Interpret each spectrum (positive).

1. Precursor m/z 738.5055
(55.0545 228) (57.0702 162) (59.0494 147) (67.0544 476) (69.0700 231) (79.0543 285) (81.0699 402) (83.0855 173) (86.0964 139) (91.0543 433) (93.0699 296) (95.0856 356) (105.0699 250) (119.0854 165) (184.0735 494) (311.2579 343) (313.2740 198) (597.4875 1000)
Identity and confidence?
The ion is C41H73NO8P+. Class: Glycerophospholipids. Estimated probability 0.98. Retention time: 220 s.
Peak formulas, by exact mass: 55.0545 C4H7+ | 57.0702 C4H9+ | 59.0494 C3H7O+ | 67.0544 C5H7+ | 69.0700 C5H9+ | 79.0543 C6H7+ | 81.0699 C6H9+ | 83.0855 C6H11+ | 86.0964 C5H12N+ | 91.0543 C7H7+ | 93.0699 C7H9+ | 95.0856 C7H11+ | 105.0699 C8H9+ | 119.0854 C9H11+ | 184.0735 C5H15NO4P+ | 311.2579 C19H35O3+ | 313.2740 C19H37O3+ | 597.4875 C39H65O4+

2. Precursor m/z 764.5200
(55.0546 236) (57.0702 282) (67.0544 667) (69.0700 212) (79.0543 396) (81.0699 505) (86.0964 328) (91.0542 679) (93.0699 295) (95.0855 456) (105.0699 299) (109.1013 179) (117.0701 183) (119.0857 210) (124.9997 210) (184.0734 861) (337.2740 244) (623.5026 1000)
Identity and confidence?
The ion is C43H75NO8P+. Estimated probability 0.99. Retention time: 221 s.
Peak formulas, by exact mass: 55.0546 C4H7+ | 57.0702 C4H9+ | 67.0544 C5H7+ | 69.0700 C5H9+ | 79.0543 C6H7+ | 81.0699 C6H9+ | 86.0964 C5H12N+ | 91.0542 C7H7+ | 93.0699 C7H9+ | 95.0855 C7H11+ | 105.0699 C8H9+ | 109.1013 C8H13+ | 117.0701 C9H9+ | 119.0857 C9H11+ | 124.9997 C2H6O4P+ | 184.0734 C5H15NO4P+ | 337.2740 C21H37O3+ | 623.5026 C41H67O4+

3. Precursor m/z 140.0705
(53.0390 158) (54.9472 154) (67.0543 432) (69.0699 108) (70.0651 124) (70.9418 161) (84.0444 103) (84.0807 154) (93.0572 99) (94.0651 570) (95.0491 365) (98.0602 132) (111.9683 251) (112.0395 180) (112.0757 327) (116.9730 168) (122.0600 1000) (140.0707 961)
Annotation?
The ion is C7H10NO2+. Estimated probability 0.99. Retention time: 11 s.
Peak formulas, by exact mass: 53.0390 C4H5+ loss of C3H5NO2 | 67.0543 C5H7+ loss of C2H3NO2 | 69.0699 C5H9+ loss of C2HNO2 | 70.0651 C4H8N+ loss of C3H2O2 | 84.0444 C4H6NO+ loss of C3H4O | 84.0807 C5H10N+ loss of C2O2 | 94.0651 C6H8N+ loss of CH2O2 | 95.0491 C6H7O+ loss of CH3NO | 98.0602 C5H8NO+ loss of C2H2O | 112.0395 C5H6NO2+ loss of C2H4 | 112.0757 C6H10NO+ loss of CO | 122.0600 C7H8NO+ loss of H2O | 140.0707 C7H10NO2+ (precursor)

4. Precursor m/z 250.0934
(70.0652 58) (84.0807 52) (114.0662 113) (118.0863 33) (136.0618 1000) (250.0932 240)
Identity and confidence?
The ion is C10H12N5O3+. Estimated probability 1.00. Retention time: 44 s.
Chance of each structure: Adenosine, Nc1ncnc2c1ncn2C1OC(CO)C(O)C1O as [M+H-H2O]+ 0.30 | Nc1ncnc2c1ncn2C1OC(CO)=CC1O as [M+H]+ 0.07 | 5-(6-aminopurin-9-yl)-3-hydroxyoxolane-2-carbaldehyde, Nc1ncnc2c1ncn2C1CC(O)C(C=O)O1 as [M+H]+ 0.05 | something else 0.58
Peak formulas, by exact mass: 70.0652 C4H8N+ | 114.0662 C4H8N3O+ | 136.0618 C5H6N5+ | 250.0932 C10H12N5O3+ (precursor)

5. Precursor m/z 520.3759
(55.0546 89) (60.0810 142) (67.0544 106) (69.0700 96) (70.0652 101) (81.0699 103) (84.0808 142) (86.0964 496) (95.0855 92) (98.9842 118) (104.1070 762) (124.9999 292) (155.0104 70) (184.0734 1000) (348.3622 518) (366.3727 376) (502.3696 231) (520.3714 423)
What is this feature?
The ion is C27H55NO6P+. Estimated probability 0.96. Retention time: 194 s.
Peak formulas, by exact mass: 55.0546 C4H7+ | 60.0810 C3H10N+ | 67.0544 C5H7+ | 69.0700 C5H9+ | 70.0652 C4H8N+ | 81.0699 C6H9+ | 84.0808 C5H10N+ | 86.0964 C5H12N+ | 95.0855 C7H11+ | 98.9842 H4O4P+ | 104.1070 C5H14NO+ | 124.9999 C2H6O4P+ | 155.0104 C3H8O5P+ | 184.0734 C5H15NO4P+ | 348.3622 C24H46N+ | 366.3727 C24H48NO+ | 520.3714 C27H55NO6P+ (precursor)

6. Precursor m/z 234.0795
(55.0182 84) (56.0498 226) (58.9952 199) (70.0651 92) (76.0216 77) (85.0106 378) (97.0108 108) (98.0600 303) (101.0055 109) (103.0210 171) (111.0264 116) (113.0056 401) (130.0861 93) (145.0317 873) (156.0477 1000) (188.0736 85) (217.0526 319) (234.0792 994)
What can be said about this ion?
The ion is C9H16NO4S+. Class: Carboxylic acids and derivatives. Estimated probability 0.98. Retention time: 121 s.
Peak formulas, by exact mass: 55.0182 C3H3O+ | 56.0498 C3H6N+ | 58.9952 C2H3S+ | 70.0651 C4H8N+ | 76.0216 C2H6NS+ | 85.0106 C4H5S+ | 97.0108 C5H5S+ | 98.0600 C5H8NO+ | 101.0055 C4H5OS+ | 103.0210 C4H7OS+ | 111.0264 C6H7S+ | 113.0056 C5H5OS+ | 130.0861 C6H12NO2+ | 145.0317 C6H9O2S+ loss of C3H7NO2 | 156.0477 C7H10NOS+ loss of C2H6O3 | 188.0736 C8H14NO2S+ loss of CH2O2 | 217.0526 C9H13O4S+ loss of NH3 | 234.0792 C9H16NO4S+ (precursor)

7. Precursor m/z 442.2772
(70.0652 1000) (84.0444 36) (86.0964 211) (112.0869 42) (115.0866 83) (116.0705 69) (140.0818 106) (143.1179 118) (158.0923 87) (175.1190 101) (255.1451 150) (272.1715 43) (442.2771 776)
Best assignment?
C19H36N7O5+; most likely C19H35N7O5 as [M+H]+. No structure assigned. Class: Polypeptides. Estimated probability 0.99. Retention time: 135 s.
Peak formulas, by exact mass: 70.0652 C4H8N+ | 86.0964 C5H12N+ | 112.0869 C5H10N3+ | 115.0866 C5H11N2O+ | 116.0705 C5H10NO2+ | 140.0818 C6H10N3O+ | 143.1179 C7H15N2O+ | 158.0923 C6H12N3O2+ | 175.1190 C6H15N4O2+ | 255.1451 C11H19N4O3+ | 272.1715 C11H22N5O3+ | 442.2771 C19H36N7O5+ (precursor)

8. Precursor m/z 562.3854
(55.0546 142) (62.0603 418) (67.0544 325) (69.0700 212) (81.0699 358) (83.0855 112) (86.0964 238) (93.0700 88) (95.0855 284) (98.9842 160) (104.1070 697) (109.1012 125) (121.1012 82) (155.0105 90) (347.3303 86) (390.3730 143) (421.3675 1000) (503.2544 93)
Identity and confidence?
Fragments are those of a lysophosphatidylethanolamine. Mass fits LPE 24:2, C29H56NO7P, as [M+H]+. Retention time: 194 s.
Peak formulas, by exact mass: 55.0546 C4H7+ | 62.0603 C2H8NO+ | 67.0544 C5H7+ | 69.0700 C5H9+ | 81.0699 C6H9+ | 83.0855 C6H11+ | 93.0700 C7H9+ | 95.0855 C7H11+ | 98.9842 H4O4P+ | 109.1012 C8H13+ | 121.1012 C9H13+ | 155.0105 C3H8O5P+ | 347.3303 C24H43O+ | 390.3730 C26H48NO+ | 421.3675 C27H49O3+

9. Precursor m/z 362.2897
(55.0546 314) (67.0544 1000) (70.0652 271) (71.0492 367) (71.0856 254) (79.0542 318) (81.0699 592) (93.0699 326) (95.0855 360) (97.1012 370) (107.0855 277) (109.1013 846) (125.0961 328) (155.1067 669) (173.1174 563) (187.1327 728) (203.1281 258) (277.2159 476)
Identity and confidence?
The ion is C19H40NO5+. Estimated probability 1.00. Retention time: 173 s.
Peak formulas, by exact mass: 55.0546 C4H7+ | 67.0544 C5H7+ | 71.0492 C4H7O+ | 71.0856 C5H11+ | 79.0542 C6H7+ | 81.0699 C6H9+ | 93.0699 C7H9+ | 95.0855 C7H11+ | 97.1012 C7H13+ | 107.0855 C8H11+ | 109.1013 C8H13+ | 125.0961 C8H13O+ | 155.1067 C9H15O2+ | 173.1174 C9H17O3+ | 187.1327 C10H19O3+ | 203.1281 C10H19O4+ | 277.2159 C18H29O2+ loss of CH11NO3

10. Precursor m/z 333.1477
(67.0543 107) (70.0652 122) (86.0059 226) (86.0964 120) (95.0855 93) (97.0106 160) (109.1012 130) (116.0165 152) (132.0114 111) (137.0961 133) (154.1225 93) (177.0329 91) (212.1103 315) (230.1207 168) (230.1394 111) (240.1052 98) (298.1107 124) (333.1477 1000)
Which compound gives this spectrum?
Tentative composition C14H25N2O5S+. Estimated probability 0.84. Retention time: 152 s.
Peak formulas, by exact mass: 67.0543 C5H7+ | 70.0652 C4H8N+ | 86.0059 C3H4NS+ | 86.0964 C5H12N+ | 95.0855 C7H11+ | 97.0106 C5H5S+ | 109.1012 C8H13+ | 116.0165 C4H6NOS+ | 132.0114 C4H6NO2S+ | 137.0961 C9H13O+ | 154.1225 C9H16NO+ | 212.1103 C11H18NOS+ | 230.1207 C11H20NO2S+ | 230.1394 C11H20NO4+ | 240.1052 C12H18NO2S+ loss of C2H7NO3 | 298.1107 C14H20NO4S+ loss of H2O + NH3 | 333.1477 C14H25N2O5S+ (precursor)

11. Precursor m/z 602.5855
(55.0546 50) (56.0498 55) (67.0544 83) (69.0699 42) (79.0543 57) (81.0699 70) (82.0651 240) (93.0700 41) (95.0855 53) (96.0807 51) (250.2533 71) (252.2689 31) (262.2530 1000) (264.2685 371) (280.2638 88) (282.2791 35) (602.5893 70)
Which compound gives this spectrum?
[M+H-H2O]+ of Cer 40:2;O2, C40H77NO3 (rule-based lipid annotation). Retention time: 269 s.
Peak formulas, by exact mass: 55.0546 C4H7+ | 56.0498 C3H6N+ | 67.0544 C5H7+ | 69.0699 C5H9+ | 79.0543 C6H7+ | 81.0699 C6H9+ | 82.0651 C5H8N+ | 93.0700 C7H9+ | 95.0855 C7H11+ | 96.0807 C6H10N+ | 250.2533 C17H32N+ | 262.2530 C18H32N+ | 264.2685 C18H34N+ | 280.2638 C18H34NO+ | 602.5893 C40H76NO2+ (precursor)

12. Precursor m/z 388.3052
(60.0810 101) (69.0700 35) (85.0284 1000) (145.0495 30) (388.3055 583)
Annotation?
Level 3: CAR 14:0;O | C21H41NO5 | [M+H]+. Retention time: 170 s.
Peak formulas, by exact mass: 60.0810 C3H10N+ | 85.0284 C4H5O2+ | 388.3055 C21H42NO5+ (precursor)

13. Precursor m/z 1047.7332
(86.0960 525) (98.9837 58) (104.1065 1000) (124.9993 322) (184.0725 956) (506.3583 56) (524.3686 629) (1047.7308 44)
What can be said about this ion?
The ion is C52H109N2O14P2+. Class: Glycerophospholipids. Estimated probability 0.99. Retention time: 186 s.
Peak formulas, by exact mass: 86.0960 C5H12N+ | 98.9837 H4O4P+ | 104.1065 C5H14NO+ | 124.9993 C2H6O4P+ | 184.0725 C5H15NO4P+ | 1047.7308 C52H109N2O14P2+ (precursor)

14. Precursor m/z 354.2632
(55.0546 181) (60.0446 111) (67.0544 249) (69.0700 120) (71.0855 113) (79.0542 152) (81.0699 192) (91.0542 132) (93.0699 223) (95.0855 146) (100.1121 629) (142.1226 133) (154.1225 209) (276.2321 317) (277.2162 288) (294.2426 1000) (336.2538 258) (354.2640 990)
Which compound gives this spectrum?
The ion is C20H36NO4+. Estimated probability 0.99. Retention time: 176 s.
Peak formulas, by exact mass: 55.0546 C4H7+ | 60.0446 C2H6NO+ | 67.0544 C5H7+ | 69.0700 C5H9+ | 71.0855 C5H11+ | 79.0542 C6H7+ | 81.0699 C6H9+ | 91.0542 C7H7+ | 93.0699 C7H9+ | 95.0855 C7H11+ | 100.1121 C6H14N+ | 142.1226 C8H16NO+ | 154.1225 C9H16NO+ | 276.2321 C18H30NO+ loss of C2H6O3 | 277.2162 C18H29O2+ loss of C2H7NO2 | 294.2426 C18H32NO2+ loss of C2H4O2 | 336.2538 C20H34NO3+ loss of H2O | 354.2640 C20H36NO4+ (precursor)

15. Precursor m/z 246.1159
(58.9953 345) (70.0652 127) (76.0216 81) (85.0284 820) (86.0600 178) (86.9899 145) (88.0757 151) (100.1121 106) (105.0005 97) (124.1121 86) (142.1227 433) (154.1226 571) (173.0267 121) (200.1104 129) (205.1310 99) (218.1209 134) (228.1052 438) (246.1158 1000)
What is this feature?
The ion is C11H20NO3S+. Class: Carboxylic acids and derivatives. Estimated probability 0.92. Retention time: 162 s.
Chance of each structure for C11H21NO4S [M+H-H2O]+: CCCCCCC(O)C(=O)NC(CS)C(=O)O (in silico) 0.08 | CCCCCC(O)CC(=O)NC(CS)C(=O)O (in silico) 0.03 | something else 0.89
Peak formulas, by exact mass: 58.9953 C2H3S+ | 70.0652 C4H8N+ | 76.0216 C2H6NS+ | 85.0284 C4H5O2+ | 86.0600 C4H8NO+ | 86.9899 C3H3OS+ | 88.0757 C4H10NO+ | 100.1121 C6H14N+ | 105.0005 C3H5O2S+ | 124.1121 C8H14N+ | 142.1227 C8H16NO+ | 154.1226 C9H16NO+ loss of C2H4O2S | 173.0267 C7H9O3S+ loss of C4H11N | 200.1104 C10H18NOS+ loss of CH2O2 | 218.1209 C10H20NO2S+ loss of CO | 228.1052 C11H18NO2S+ loss of H2O | 246.1158 C11H20NO3S+ (precursor)

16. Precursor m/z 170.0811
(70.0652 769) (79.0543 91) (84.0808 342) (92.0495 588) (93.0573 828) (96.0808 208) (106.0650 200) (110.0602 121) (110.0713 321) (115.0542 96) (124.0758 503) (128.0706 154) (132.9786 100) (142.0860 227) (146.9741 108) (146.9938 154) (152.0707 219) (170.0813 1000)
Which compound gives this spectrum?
The ion is C8H12NO3+. Estimated probability 0.98. Retention time: 60 s.
Peak formulas, by exact mass: 70.0652 C4H8N+ | 79.0543 C6H7+ loss of C2H5NO3 | 84.0808 C5H10N+ loss of C3H2O3 | 92.0495 C6H6N+ loss of C2H6O3 | 93.0573 C6H7N+• | 96.0808 C6H10N+ loss of C2H2O3 | 106.0650 C7H8N+ loss of CH2O2 + H2O | 110.0602 C6H8NO+ loss of C2H4O2 | 124.0758 C7H10NO+ loss of CH2O2 | 128.0706 C6H10NO2+ loss of C2H2O | 142.0860 C7H12NO2+ loss of CO | 152.0707 C8H10NO2+ loss of H2O | 170.0813 C8H12NO3+ (precursor)

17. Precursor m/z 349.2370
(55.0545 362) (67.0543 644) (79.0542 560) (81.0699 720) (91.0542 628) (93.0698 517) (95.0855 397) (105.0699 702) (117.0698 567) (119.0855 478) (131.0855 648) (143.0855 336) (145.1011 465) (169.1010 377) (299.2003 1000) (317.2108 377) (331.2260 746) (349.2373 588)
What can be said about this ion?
Level 3: related to the [M+H-H2O]+ ion of Prostaglandin A1, CCCCCC(O)C=CC1C=CC(=O)C1CCCCCCC(=O)O, with +CH2O (+30.0106 Da). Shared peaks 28, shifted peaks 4. Ion formula C21H33O4+. The formula is firmer than the structure. Retention time: 173 s.
Peak formulas, by exact mass: 55.0545 C4H7+ | 67.0543 C5H7+ | 79.0542 C6H7+ | 81.0699 C6H9+ | 91.0542 C7H7+ | 93.0698 C7H9+ | 95.0855 C7H11+ | 105.0699 C8H9+ | 117.0698 C9H9+ | 119.0855 C9H11+ | 131.0855 C10H11+ | 143.0855 C11H11+ | 145.1011 C11H13+ | 331.2260 C21H31O3+ loss of H2O | 349.2373 C21H33O4+ (precursor)

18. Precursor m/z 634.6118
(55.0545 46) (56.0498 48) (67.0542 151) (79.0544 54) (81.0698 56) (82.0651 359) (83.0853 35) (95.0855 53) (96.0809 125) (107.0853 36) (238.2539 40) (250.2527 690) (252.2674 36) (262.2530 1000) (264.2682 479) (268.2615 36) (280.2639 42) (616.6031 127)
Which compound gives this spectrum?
C41H80NO3+; most likely C41H79NO3 as [M+H]+. No structure assigned. Estimated probability 0.96. Retention time: 278 s.
Peak formulas, by exact mass: 55.0545 C4H7+ | 56.0498 C3H6N+ | 67.0542 C5H7+ | 79.0544 C6H7+ | 81.0698 C6H9+ | 82.0651 C5H8N+ | 95.0855 C7H11+ | 96.0809 C6H10N+ | 250.2527 C17H32N+ | 262.2530 C18H32N+ | 264.2682 C18H34N+ | 280.2639 C18H34NO+ | 616.6031 C41H78NO2+ loss of H2O

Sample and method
Organism or sample type: Mus musculus
Acquired on: Q Exactive
Setting: 5 cm from anus
Time: 89 days post infection
Health: healthy
Treatment: uninfected control
Method: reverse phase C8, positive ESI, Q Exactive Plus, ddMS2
Material: large intestine tissue
Study: Mice GIMap Large-Intestine Positive
